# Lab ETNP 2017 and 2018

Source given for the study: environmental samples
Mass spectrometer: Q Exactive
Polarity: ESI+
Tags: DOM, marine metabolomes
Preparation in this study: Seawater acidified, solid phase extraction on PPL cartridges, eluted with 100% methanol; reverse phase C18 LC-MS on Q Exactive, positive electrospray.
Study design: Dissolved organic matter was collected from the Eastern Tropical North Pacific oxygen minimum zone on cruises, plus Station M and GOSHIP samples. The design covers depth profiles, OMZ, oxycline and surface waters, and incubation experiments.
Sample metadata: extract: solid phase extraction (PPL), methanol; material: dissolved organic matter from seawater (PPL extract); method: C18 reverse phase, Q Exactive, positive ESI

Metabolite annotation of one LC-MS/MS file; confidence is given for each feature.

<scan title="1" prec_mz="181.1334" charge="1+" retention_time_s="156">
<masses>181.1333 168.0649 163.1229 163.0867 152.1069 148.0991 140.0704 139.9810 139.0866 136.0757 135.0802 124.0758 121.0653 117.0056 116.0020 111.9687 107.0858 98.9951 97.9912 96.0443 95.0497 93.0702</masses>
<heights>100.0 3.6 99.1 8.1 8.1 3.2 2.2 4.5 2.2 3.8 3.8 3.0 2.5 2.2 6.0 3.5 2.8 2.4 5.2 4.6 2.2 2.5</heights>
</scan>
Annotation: Ion formula C10H17N2O+; adduct and structure open. Estimated probability 1.00.
Peaks:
  96.0443 C5H6NO+ (C5H11N lost)
  152.1069 C9H14NO+ (CH3N lost)
  163.1229 C10H15N2+ (H2O lost)
  181.1333 C10H17N2O+ (precursor)

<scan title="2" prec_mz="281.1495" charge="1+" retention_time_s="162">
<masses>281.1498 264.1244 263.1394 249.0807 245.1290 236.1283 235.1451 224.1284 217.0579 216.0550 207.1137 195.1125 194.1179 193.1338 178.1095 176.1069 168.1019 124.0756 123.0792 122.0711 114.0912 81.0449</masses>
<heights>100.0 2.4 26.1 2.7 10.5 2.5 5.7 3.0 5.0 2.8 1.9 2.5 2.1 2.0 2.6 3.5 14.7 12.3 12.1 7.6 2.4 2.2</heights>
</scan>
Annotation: Tentative composition C14H21N2O4+. Estimated probability 0.75.
Peaks:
  81.0449 C4H5N2+
  114.0912 C6H12NO+
  124.0756 C7H10NO+
  168.1019 C9H14NO2+
  176.1069 C11H14NO+
  193.1338 C11H17N2O+ (C3H4O3 lost)
  194.1179 C11H16NO2+ (C3H5NO2 lost)
  195.1125 C10H15N2O2+ (C4H6O2 lost)
  207.1137 C11H15N2O2+ (C3H6O2 lost)
  224.1284 C12H18NO3+ (C2H3NO lost)
  235.1451 C13H19N2O2+ (CH2O2 lost)
  236.1283 C13H18NO3+ (CH3NO lost)
  245.1290 C14H17N2O2+ (2 H2O lost)
  263.1394 C14H19N2O3+ (H2O lost)
  281.1498 C14H21N2O4+ (precursor)

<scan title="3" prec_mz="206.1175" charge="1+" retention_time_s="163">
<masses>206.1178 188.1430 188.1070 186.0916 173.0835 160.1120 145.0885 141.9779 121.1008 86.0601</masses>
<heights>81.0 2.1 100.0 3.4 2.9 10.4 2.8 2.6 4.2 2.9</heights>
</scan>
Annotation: Ion formula C12H16NO2+; adduct and structure open. Estimated probability 1.00.
Peaks:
  121.1008 C9H13+ (C3H3NO2 lost)
  160.1120 C11H14N+ (CH2O2 lost)
  188.1070 C12H14NO+ (H2O lost)
  206.1178 C12H16NO2+ (precursor)

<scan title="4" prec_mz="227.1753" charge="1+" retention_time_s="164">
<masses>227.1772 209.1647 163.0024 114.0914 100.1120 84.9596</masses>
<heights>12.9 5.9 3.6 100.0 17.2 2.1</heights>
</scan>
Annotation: Ion formula C12H23N2O2+; adduct and structure open. Estimated probability 0.99.
Peaks:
  100.1120 C6H14N+
  114.0914 C6H12NO+
  209.1647 C12H21N2O+ (H2O lost)
  227.1772 C12H23N2O2+ (precursor)

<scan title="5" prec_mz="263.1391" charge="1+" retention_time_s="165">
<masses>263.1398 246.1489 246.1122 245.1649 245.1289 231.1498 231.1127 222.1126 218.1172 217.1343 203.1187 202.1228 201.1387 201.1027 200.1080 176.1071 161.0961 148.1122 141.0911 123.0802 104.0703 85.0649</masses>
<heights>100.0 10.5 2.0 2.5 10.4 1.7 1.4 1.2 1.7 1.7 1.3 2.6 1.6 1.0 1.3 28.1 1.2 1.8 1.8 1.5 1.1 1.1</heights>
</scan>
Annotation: Ion formula C14H19N2O3+; adduct and structure open. Estimated probability 0.99.
Peaks:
  85.0649 C5H9O+
  123.0802 C8H11O+
  141.0911 C8H13O2+
  148.1122 C10H14N+
  161.0961 C11H13O+
  176.1071 C11H14NO+ (C3H5NO2 lost)
  200.1080 C13H14NO+ (CH5NO2 lost)
  201.1387 C13H17N2+ (CH2O3 lost)
  202.1228 C13H16NO+ (CH3NO2 lost)
  203.1187 C12H15N2O+ (C2H4O2 lost)
  217.1343 C13H17N2O+ (CH2O2 lost)
  218.1172 C13H16NO2+ (CH3NO lost)
  222.1126 C12H16NO3+ (C2H3N lost)
  231.1127 C13H15N2O2+ (CH4O lost)
  245.1289 C14H17N2O2+ (H2O lost)
  246.1122 C14H16NO3+ (NH3 lost)
  263.1398 C14H19N2O3+ (precursor)

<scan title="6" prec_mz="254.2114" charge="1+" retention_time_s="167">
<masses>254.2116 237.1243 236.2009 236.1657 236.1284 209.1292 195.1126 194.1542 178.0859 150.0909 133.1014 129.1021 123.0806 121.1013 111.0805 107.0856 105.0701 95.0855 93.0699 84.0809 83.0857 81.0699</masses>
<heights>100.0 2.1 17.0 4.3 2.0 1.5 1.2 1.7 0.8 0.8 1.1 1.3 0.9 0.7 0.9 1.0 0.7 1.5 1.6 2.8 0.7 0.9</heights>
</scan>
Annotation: Ion formula C15H28NO2+; adduct and structure open. Estimated probability 0.98.
Peaks:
  81.0699 C6H9+
  84.0809 C5H10N+
  93.0699 C7H9+
  95.0855 C7H11+
  107.0856 C8H11+
  111.0805 C7H11O+
  121.1013 C9H13+
  123.0806 C8H11O+
  133.1014 C10H13+
  194.1542 C12H20NO+ (C3H8O lost)
  236.2009 C15H26NO+ (H2O lost)
  254.2116 C15H28NO2+ (precursor)

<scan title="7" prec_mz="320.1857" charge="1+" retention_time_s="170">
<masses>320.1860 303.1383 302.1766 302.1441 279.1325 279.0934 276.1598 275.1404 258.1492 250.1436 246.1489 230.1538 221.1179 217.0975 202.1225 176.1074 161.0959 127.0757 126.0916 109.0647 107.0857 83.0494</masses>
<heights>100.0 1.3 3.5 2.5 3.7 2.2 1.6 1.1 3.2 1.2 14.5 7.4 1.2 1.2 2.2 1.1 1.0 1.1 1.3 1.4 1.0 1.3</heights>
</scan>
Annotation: Ion formula C18H26NO4+; adduct and structure open. Estimated probability 0.98.
Peaks:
  83.0494 C5H7O+
  107.0857 C8H11+
  109.0647 C7H9O+
  126.0916 C7H12NO+
  127.0757 C7H11O2+
  161.0959 C11H13O+
  176.1074 C11H14NO+
  202.1225 C13H16NO+
  221.1179 C13H17O3+ (C5H9NO lost)
  230.1538 C15H20NO+ (C3H6O3 lost)
  246.1489 C15H20NO2+ (C3H6O2 lost)
  250.1436 C14H20NO3+ (C4H6O lost)
  258.1492 C16H20NO2+ (C2H6O2 lost)
  276.1598 C16H22NO3+ (C2H4O lost)
  320.1860 C18H26NO4+ (precursor)

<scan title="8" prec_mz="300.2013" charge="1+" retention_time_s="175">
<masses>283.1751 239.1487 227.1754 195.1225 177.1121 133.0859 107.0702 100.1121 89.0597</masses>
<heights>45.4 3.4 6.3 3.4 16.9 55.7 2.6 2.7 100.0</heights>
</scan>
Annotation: C12H26O7, seen as [M+NH4]+; assigned to Hexaethylene glycol, OCCOCCOCCOCCOCCOCCO. Class: Organooxygen compounds. Estimated probability 0.95.
Possible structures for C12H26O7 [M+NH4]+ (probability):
  Hexaethylene glycol, OCCOCCOCCOCCOCCOCCO 0.95
  something else 0.05
Peaks:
  89.0597 C4H9O2+ (piece *CCOCCO)
  133.0859 C6H13O3+ (piece *CCOCCOCCO)
  283.1751 C12H27O7+ (NH3 lost)
